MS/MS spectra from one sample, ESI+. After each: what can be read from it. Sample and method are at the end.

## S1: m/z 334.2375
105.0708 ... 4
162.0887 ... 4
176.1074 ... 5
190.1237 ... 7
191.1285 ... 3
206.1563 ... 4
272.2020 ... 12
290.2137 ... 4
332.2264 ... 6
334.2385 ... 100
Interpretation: The ion is C20H32NO3+. (p = 0.96). It comes off at 4.3 min.
Peak assignments: 105.0708 C8H9+ | 176.1074 C11H14NO+ | 190.1237 C12H16NO+ | 206.1563 C13H20NO+ | 272.2020 C18H26NO+ loss of C2H6O2 | 290.2137 C18H28NO2+ loss of C2H4O | 334.2385 C20H32NO3+ (precursor)

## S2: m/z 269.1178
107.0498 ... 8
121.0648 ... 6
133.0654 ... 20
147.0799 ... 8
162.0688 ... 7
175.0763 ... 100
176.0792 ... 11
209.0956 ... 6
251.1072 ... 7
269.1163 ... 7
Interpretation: The ion is C17H17O3+. (p = 1.00). It comes off at 4.4 min.
Peak assignments: 107.0498 C7H7O+ | 121.0648 C8H9O+ | 133.0654 C9H9O+ | 175.0763 C11H11O2+ loss of C6H6O | 251.1072 C17H15O2+ loss of H2O | 269.1163 C17H17O3+ (precursor)
Possible structures for C17H18O4 [M+H-H2O]+ (probability): Diphenolic acid, CC(CCC(=O)O)(c1ccc(O)cc1)c1ccc(O)cc1 (30%) | something else (70%)

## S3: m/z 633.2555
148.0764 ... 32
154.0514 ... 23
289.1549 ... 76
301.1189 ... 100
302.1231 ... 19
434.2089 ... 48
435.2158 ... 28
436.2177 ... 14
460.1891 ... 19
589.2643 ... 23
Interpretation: Ion C33H37N4O9+, likely [M+H]+ of C33H36N4O9; structure open. Class: Tetrapyrroles and derivatives. (p = 0.94). It comes off at 4.4 min.
Peak assignments: 148.0764 C9H10NO+ | 154.0514 C7H8NO3+ | 289.1549 C16H21N2O3+ | 301.1189 C16H17N2O4+ | 434.2089 C25H28N3O4+ | 435.2158 C22H31N2O7+ | 460.1891 C26H26N3O5+

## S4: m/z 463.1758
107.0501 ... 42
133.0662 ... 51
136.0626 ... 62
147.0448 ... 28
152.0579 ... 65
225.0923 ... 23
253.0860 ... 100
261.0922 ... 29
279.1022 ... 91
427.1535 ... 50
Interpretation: The ion is C27H27O7+. (p = 0.95). It comes off at 4.5 min.
Peak assignments: 107.0501 C7H7O+ | 133.0662 C9H9O+ | 147.0448 C9H7O2+ | 225.0923 C15H13O2+ | 253.0860 C16H13O3+ | 261.0922 C18H13O2+ | 279.1022 C18H15O3+ | 427.1535 C27H23O5+ loss of 2 H2O

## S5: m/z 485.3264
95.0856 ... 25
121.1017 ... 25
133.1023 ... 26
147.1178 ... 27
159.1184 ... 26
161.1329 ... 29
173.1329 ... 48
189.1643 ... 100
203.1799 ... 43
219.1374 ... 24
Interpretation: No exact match. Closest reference: arjunic acid, CC1(C)CCC2(C(=O)O)CCC3(C)C(=CCC4C5(C)CC(O)C(O)C(C)(C)C5CCC43C)C2C1O ([M+H-H2O]+ 471.3469), shifted by +13.9793 (+O -H2). That gives C30H45O5+. The formula is firmer than the structure. It comes off at 4.7 min.
Peak assignments: 95.0856 C7H11+ | 121.1017 C9H13+ | 133.1023 C10H13+ | 147.1178 C11H15+ | 159.1184 C12H15+ | 161.1329 C12H17+ | 173.1329 C13H17+ | 189.1643 C14H21+ | 203.1799 C15H23+

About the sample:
Species named by the depositors: Rhinoceros
Instrument: maXis
Preparation in this study: Serum extracted with methanol; C18 reversed-phase UHPLC on Bruker maXis Q-TOF, positive mode LC-MS/MS.
Material: serum
Extract: methanol
Title: SD Zoo - Rhino serum - 2020
Keywords: Rhino, serum metabolome
Accession: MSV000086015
